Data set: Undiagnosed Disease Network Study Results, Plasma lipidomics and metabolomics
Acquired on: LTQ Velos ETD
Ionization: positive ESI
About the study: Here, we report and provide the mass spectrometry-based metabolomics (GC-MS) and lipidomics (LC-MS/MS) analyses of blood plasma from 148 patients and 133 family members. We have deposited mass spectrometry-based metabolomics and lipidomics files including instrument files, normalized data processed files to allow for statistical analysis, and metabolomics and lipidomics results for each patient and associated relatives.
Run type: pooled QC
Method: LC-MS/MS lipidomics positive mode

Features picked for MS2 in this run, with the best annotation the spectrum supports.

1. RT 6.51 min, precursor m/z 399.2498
199.0726 100 C6H16O5P+
143.0102 24 C2H8O5P+
101.0957 16
299.1617 15 C12H28O6P+
98.9838 13
124.9996 6 C2H6O4P+
381.3162 5
267.1197 4
-> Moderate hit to Tri(butoxyethyl)phosphate, C(COP(=O)(OCCOCCCC)OCCOCCCC)OCCCC; C18H39O7P as [M+H]+. The formula is firmer than the structure. Compound class: Organic acids and derivatives > Organic phosphoric acids and derivatives.

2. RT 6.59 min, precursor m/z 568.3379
184.0729 100 C5H15NO4P+
104.1066 47 C5H14NO+
568.3387 15 C30H51NO7P+ precursor
550.3284 9 C30H49NO6P+
-> Fragments are those of a lysophosphatidylcholine. Mass fits LPC 22:6, C30H50NO7P, as [M+H]+. Double-bond position and branching are not determined.

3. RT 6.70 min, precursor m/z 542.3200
483.2474 100 C23H41NaO7P+
146.9816 69 C2H5NaO4P+
337.2732 32 C21H37O3+
542.3210 31 C26H50NNaO7P+ precursor
359.2549 9 C21H36NaO3+
-> Likely formula C26H50NO7P ([M+Na]+, ion C26H50NNaO7P+). Class: Glycerophospholipids.

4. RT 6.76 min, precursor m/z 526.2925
181.0258 100 C5H10O5P+
385.2735 95 C25H37O3+
124.9997 47 C2H6O4P+
467.2551 27 C25H40O6P+
163.0154 24 C5H8O4P+
354.2788 17 C24H36NO+
119.0853 14 C9H11+
184.0731 12 C5H15NO4P+
133.1010 10 C10H13+
235.0362 10 C8H12O6P+
131.0854 10 C10H11+
91.0538 9 C7H7+
105.0696 9 C8H9+
93.0695 9 C7H9+
203.1792 8 C15H23+
95.0851 8 C7H11+
145.1010 8 C11H13+
121.1010 7 C9H13+
-> Ion formula C27H45NO7P+; adduct and structure open. Class: Glycerophospholipids.

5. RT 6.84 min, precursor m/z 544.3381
184.0730 100 C5H15NO4P+
104.1066 47 C5H14NO+
544.3386 17 C28H51NO7P+ precursor
526.3284 9 C28H49NO6P+
-> Fragments are those of a lysophosphatidylcholine. Mass fits LPC 20:4, C28H50NO7P, as [M+H]+.

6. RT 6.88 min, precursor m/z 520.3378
184.0731 100 C5H15NO4P+
104.1067 46 C5H14NO+
520.3392 24 C26H51NO7P+ precursor
502.3286 11 C26H49NO6P+
-> Fragments are those of a lysophosphatidylcholine. Mass fits LPC 18:2, C26H50NO7P, as [M+H]+.

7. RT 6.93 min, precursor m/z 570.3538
184.0730 100 C5H15NO4P+
104.1067 45 C5H14NO+
570.3552 16 C30H53NO7P+ precursor
552.3444 9 C30H51NO6P+
-> lysophosphatidylcholine; LPC 22:5; C30H52NO7P; [M+H]+.

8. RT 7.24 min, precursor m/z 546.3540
184.0730 100 C5H15NO4P+
104.1067 46 C5H14NO+
546.3550 22 C28H53NO7P+ precursor
528.3443 11 C28H51NO6P+
-> Fragments are those of a lysophosphatidylcholine. Mass fits LPC 20:3, C28H52NO7P, as [M+H]+.

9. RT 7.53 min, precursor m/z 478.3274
478.3286 100 C24H49NO6P+ precursor
419.2557 18 C21H40O6P+
163.0154 5 C5H8O4P+
420.2589 4
124.9997 3 C2H6O4P+
181.0259 2 C5H10O5P+
184.0733 1 C5H15NO4P+
-> Ion formula C24H49NO6P+; adduct and structure open. Class: Glycerophospholipids.

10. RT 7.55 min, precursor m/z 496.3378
184.0730 100 C5H15NO4P+
104.1066 48 C5H14NO+
496.3391 28 C24H51NO7P+ precursor
478.3285 12 C24H49NO6P+
-> Level 3: LPC 16:0 | C24H50NO7P | [M+H]+. Branching and the place of the chain on the backbone are not determined.

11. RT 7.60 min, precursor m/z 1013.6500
459.2477 100
104.1067 53 C5H14NO+
518.3209 49
460.2500 4
-> Ion formula C48H100N2NaO14P2+; adduct and structure open. Class: Glycerophospholipids.

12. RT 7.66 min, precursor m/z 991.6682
496.3391 100
184.0730 78 C5H15NO4P+
104.1067 48 C5H14NO+
478.3285 17
-> Ion formula C48H101N2O14P2+; adduct and structure open. Class: Glycerophospholipids.

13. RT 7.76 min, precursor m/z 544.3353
485.2631 100 C23H43NaO7P+
104.1067 41 C5H14NO+
146.9816 10 C2H5NaO4P+
339.2887 7 C21H39O3+
544.3367 6 C26H52NNaO7P+ precursor
-> LPC 18:1, C26H52NO7P, [M+Na]+ (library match). Double-bond position and branching are not determined. Class: lysophosphatidylcholine.

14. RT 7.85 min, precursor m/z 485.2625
485.2630 100 C23H43NaO7P+ precursor
146.9815 22 C2H5NaO4P+
339.2884 15 C21H39O3+
441.2367 3 C21H39NaO6P+
-> Likely formula C23H43O7P ([M+Na]+, ion C23H43NaO7P+). Class: Glycerophospholipids.
Chance of each structure for C23H43O7P [M+Na]+: CCCCCCCCC=CCCCCCCCC(=O)OCC(O)COP1(=O)OCCO1 (in silico) 17%; C=COP(=O)(O)OCC(O)COC(=O)CCCCCCCC=CCCCCCCCC (in silico) 3%; other 80%

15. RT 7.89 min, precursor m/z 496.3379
184.0730 100 C5H15NO4P+
104.1067 44 C5H14NO+
496.3391 25 C24H51NO7P+ precursor
478.3288 11 C24H49NO6P+
-> Lipid: LPC 16:0 (C24H50NO7P, [M+H]+). Branching and the place of the chain on the backbone are not determined.

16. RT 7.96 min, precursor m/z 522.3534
184.0728 100 C5H15NO4P+
104.1066 42 C5H14NO+
522.3542 11 C26H53NO7P+ precursor
504.3436 8 C26H51NO6P+
-> [M+H]+ of LPC 18:1, C26H52NO7P (rule-based lipid annotation). The chain is known only by its carbons and double bonds.

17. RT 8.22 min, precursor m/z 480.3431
480.3439 100 C24H51NO6P+ precursor
104.1067 28 C5H14NO+
240.0991 13 C8H19NO5P+
184.0730 12 C5H15NO4P+
181.0257 9 C5H10O5P+
339.2886 5 C21H39O3+
124.9996 3 C2H6O4P+
-> Likely formula C24H50NO6P ([M+H]+, ion C24H51NO6P+). Class: Glycerophospholipids.

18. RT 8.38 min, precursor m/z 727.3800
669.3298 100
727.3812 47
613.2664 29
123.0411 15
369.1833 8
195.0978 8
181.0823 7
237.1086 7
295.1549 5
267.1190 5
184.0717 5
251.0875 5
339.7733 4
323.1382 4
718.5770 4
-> Not annotated.

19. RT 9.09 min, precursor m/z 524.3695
184.0731 100 C5H15NO4P+
104.1067 46 C5H14NO+
524.3703 29 C26H55NO7P+ precursor
506.3599 14 C26H53NO6P+
-> lysophosphatidylcholine; LPC 18:0; C26H54NO7P; [M+H]+.

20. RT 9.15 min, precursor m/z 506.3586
506.3601 100 C26H53NO6P+ precursor
447.2871 20 C23H44O6P+
163.0155 9 C5H8O4P+
124.9998 5 C2H6O4P+
448.2906 5
181.0260 3 C5H10O5P+
184.0733 2 C5H15NO4P+
311.2943 1
-> [M+H]+ of LPC O-18:2, C26H52NO6P; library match, given at the level the spectrum supports. Double-bond position and branching are not determined. Class: ether lysophosphatidylcholine.

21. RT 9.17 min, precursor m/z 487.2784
487.2783 100 C23H45NaO7P+ precursor
146.9816 23 C2H5NaO4P+
341.3044 17 C21H41O3+
443.2527 3
-> Likely formula C23H45O7P ([M+Na]+, ion C23H45NaO7P+). Class: Glycerophospholipids.
Chance of each structure for C23H45O7P [M+Na]+: CCCCCCCCCCCCCCCCCC(=O)OCC(O)COP1(=O)OCCO1 (in silico) 19%; other 81%

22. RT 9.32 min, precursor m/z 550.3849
184.0729 100 C5H15NO4P+
104.1066 46 C5H14NO+
550.3857 26 C28H57NO7P+ precursor
532.3748 12 C28H55NO6P+
-> LPC 20:1, C28H56NO7P, [M+H]+; lysophosphatidylcholine by its class-specific fragments. The chain is known only by its carbons and double bonds.

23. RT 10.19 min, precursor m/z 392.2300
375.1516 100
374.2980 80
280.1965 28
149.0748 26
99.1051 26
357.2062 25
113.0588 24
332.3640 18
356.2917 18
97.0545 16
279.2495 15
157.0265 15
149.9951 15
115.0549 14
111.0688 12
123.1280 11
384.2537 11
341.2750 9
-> Not annotated.

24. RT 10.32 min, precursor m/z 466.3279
294.3147 100 C20H40N+
312.3254 40 C20H42NO+
466.3276 22 C23H49NO6P+ precursor
448.3178 20 C23H47NO5P+
392.2918 13 C20H43NO4P+
-> Likely formula C23H48NO6P ([M+H]+, ion C23H49NO6P+). Class: Glycerophospholipids.

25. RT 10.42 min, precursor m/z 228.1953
175.1480 100 C13H19+
210.1850 65 C13H24NO+
193.1584 59 C13H21O+
228.1954 58 C13H26NO2+ precursor
95.0852 50 C7H11+
109.1010 48 C8H13+
211.1691 29 C13H23O2+
97.1009 17 C7H13+
133.1011 17 C10H13+
151.1480 13 C11H19+
119.0853 13 C9H11+
137.0960 12
147.1168 10 C11H15+
149.1324 8 C11H17+
123.1166 8 C9H15+
111.0802 7 C7H11O+
135.1167 7 C10H15+
151.1118 6 C10H15O+
-> Ion formula C13H26NO2+; adduct and structure open. Class: Fatty Acyls.

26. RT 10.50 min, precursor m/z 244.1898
227.1644 100 C13H23O3+
181.2040 12
198.2462 12
244.1919 4 C13H26NO3+ precursor
-> Ion formula C13H26NO3+; adduct and structure open.

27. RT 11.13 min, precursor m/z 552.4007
184.0729 100 C5H15NO4P+
104.1066 44 C5H14NO+
552.4013 27 C28H59NO7P+ precursor
534.3909 12 C28H57NO6P+
-> LPC 20:0, C28H58NO7P, [M+H]+; lysophosphatidylcholine by its class-specific fragments. Branching and the place of the chain on the backbone are not determined.

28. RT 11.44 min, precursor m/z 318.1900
99.0436 100 C5H7O2+
157.0856 62 C8H13O3+
97.0643 39 C6H9O+
115.0750 36 C6H11O2+
318.1877 17 C15H28NO6+ precursor
101.0593 15 C5H9O2+
113.0595 13 C6H9O2+
123.0801 10 C8H11O+
141.0909 8 C8H13O2+
169.0855 8 C9H13O3+
125.0596 7 C7H9O2+
145.0493 6 C6H9O4+
95.0847 6 C7H11+
127.0752 6 C7H11O2+
165.0914 6 C10H13O2+
203.0912 5 C9H15O5+
109.0647 5 C7H9O+
300.1964 5
-> Ion formula C15H28NO6+; adduct and structure open.

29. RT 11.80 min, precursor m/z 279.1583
279.1564 100 C16H23O4+ precursor
149.0232 95 C8H5O3+
137.0959 18 C9H13O+
261.2207 16
109.1009 15 C8H13+
95.0852 15 C7H11+
123.1165 13 C9H15+
121.1008 11 C9H13+
261.1839 10
243.1380 10 C16H19O2+
191.1054 9 C12H15O2+
135.1164 8 C10H15+
261.1474 8 C16H21O3+
233.1165 8 C14H17O3+
123.0803 8 C8H11O+
151.1114 8 C10H15O+
261.1122 7
191.1427 7 C13H19O+
-> Ion formula C16H23O4+; adduct and structure open. Class: Benzene and substituted derivatives.
